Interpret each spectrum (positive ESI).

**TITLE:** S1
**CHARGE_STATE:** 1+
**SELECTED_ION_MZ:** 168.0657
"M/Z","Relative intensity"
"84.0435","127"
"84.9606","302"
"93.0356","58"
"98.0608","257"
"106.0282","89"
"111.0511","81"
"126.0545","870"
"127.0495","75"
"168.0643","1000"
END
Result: The ion is C8H10NO3+. (p = 0.98). Retention time: 1.8 min.
Structure candidates for C8H9NO3 [M+H]+, most likely first: 3-Hydroxyacetaminophen, CC(=O)Nc1ccc(O)c(O)c1 0.11 | other 0.89

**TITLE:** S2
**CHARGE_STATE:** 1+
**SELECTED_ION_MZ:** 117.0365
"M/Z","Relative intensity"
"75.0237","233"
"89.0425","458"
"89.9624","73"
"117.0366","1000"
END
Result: C5H9OS+; most likely C5H8OS as [M+H]+. No structure assigned. (p = 0.91). Retention time: 2.0 min.
Structure candidates for C5H8OS [M+H]+, most likely first: 3,3-dimethylthietan-2-one, CC1(C)CSC1=O 0.19 | 3-methylbut-3-enethioic S-acid, C=C(C)CC(=O)S 0.07 | 1-sulfinylpent-1-ene, CCCC=C=S=O 0.03 | other 0.71

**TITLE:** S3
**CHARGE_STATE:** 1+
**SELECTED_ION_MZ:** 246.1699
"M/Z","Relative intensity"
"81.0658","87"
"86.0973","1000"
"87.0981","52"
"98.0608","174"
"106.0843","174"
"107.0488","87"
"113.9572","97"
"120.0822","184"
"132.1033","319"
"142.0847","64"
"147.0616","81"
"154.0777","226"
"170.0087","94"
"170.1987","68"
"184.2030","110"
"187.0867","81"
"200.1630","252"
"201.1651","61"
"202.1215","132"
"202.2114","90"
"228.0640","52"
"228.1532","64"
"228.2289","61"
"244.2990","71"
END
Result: The ion is C12H24NO4+. Likely class: Carboxylic acids and derivatives. (p = 0.91). Retention time: 3.0 min.

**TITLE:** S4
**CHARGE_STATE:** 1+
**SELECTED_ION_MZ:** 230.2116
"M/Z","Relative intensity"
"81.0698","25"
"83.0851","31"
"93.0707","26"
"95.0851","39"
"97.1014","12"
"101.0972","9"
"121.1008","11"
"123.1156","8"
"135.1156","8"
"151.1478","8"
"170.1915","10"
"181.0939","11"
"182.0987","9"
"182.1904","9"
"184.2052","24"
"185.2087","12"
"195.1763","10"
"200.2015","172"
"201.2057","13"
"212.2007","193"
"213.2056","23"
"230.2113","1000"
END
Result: C13H28NO2+; most likely C13H27NO2 as [M+H]+. No structure assigned. (p = 0.85). Retention time: 3.1 min.
Structure candidates for C13H27NO2 [M+H]+, most likely first: CCCCCCCCCCC(=O)C(N)CO (in silico) 0.14 | other 0.86

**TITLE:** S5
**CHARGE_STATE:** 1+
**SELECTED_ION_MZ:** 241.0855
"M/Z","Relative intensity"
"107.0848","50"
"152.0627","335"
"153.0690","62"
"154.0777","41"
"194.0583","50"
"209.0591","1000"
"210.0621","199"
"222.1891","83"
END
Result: C15H13O3+; most likely C15H12O3 as [M+H]+. No structure assigned. (p = 0.95). Retention time: 3.6 min.
Structure candidates for C15H12O3 [M+H]+, most likely first: Methyl 2-benzoylbenzoate, COC(=O)c1ccccc1C(=O)c1ccccc1 0.37 | other 0.63

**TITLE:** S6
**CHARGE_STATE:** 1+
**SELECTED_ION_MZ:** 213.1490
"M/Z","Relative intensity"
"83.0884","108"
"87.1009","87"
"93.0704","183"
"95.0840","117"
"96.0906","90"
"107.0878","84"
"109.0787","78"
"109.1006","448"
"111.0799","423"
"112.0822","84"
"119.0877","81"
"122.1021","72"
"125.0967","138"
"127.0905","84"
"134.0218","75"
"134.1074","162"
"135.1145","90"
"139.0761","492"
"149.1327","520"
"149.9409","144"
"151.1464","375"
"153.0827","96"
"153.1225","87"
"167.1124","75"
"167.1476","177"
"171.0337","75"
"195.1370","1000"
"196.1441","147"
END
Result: C12H21O3+; most likely C12H20O3 as [M+H]+. No structure assigned. (p = 0.92). Retention time: 3.7 min.

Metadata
Source given for the study: Homo sapiens
Acquired on: maXis
Study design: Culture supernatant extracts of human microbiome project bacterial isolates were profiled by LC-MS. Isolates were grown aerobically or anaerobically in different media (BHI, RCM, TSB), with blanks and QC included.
Setting: anaerobic
Medium: reinforced clostridial medium
Method: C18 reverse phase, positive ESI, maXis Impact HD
Material: culture supernatant
Strain: Propionibacterium acnes HL005PA1
Extract: SPE, 100% methanol elution
Title: HMP cultures full set
MassIVE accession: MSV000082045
